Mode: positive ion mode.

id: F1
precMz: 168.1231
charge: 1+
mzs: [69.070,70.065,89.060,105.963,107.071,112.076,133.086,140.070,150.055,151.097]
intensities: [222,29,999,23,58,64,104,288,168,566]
ann: ["C5H9+ (CH9NO4 lost)",null,"C4H9O2+ (C2H9NO2 lost)",null,"C4H11O3+ (C2H7NO lost)",null,"C6H13O3+ (H2O + NH3 lost)",null,null,"C6H15O4+ (NH3 lost)"]
-> Likely formula C6H14O4 ([M+NH4]+, ion C6H18NO4+). (p = 0.99). RT 2.3 min.
Structure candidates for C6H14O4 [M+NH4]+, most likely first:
  Triethylene glycol, OCCOCCOCCO 0.30
  other 0.70

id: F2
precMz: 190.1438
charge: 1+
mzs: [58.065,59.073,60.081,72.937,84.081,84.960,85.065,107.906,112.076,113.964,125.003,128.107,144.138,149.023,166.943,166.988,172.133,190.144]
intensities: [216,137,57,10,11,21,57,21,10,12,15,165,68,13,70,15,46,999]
ann: ["C3H8N+",null,"C3H10N+",null,"C5H10N+",null,"C5H9O+",null,"C6H10NO+ (C3H10O2 lost)",null,null,"C7H14NO+ (C2H6O2 lost)","C8H18NO+ (CH2O2 lost)",null,null,null,"C9H18NO2+ (H2O lost)","C9H20NO3+ (precursor)"]
-> Ion formula probably C9H20NO3+. (p = 0.77). RT 1.0 min.

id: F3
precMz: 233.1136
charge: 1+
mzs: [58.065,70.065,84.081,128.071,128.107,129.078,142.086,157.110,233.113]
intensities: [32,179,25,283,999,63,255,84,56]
ann: [null,"C4H8N+",null,"C6H10NO2+","C7H14NO+",null,"C7H12NO2+ (C2H5NO3 lost)",null,"C9H17N2O5+ (precursor)"]
-> Ion formula probably C9H17N2O5+. (p = 0.61). RT 2.1 min.
Structure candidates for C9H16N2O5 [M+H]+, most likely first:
  4-nitrooxybutyl (2S)-pyrrolidine-2-carboxylate, O=C(OCCCCO[N+](=O)[O-])C1CCCN1 0.10
  other 0.90

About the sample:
Species named by the depositors: Cyanobacteria
Instrument: Q Exactive
Study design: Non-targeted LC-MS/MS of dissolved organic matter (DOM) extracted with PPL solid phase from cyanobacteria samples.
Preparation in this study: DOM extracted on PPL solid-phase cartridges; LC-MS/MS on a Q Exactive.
Material: dissolved organic matter PPL extract
Extract: PPL solid phase extraction
Study: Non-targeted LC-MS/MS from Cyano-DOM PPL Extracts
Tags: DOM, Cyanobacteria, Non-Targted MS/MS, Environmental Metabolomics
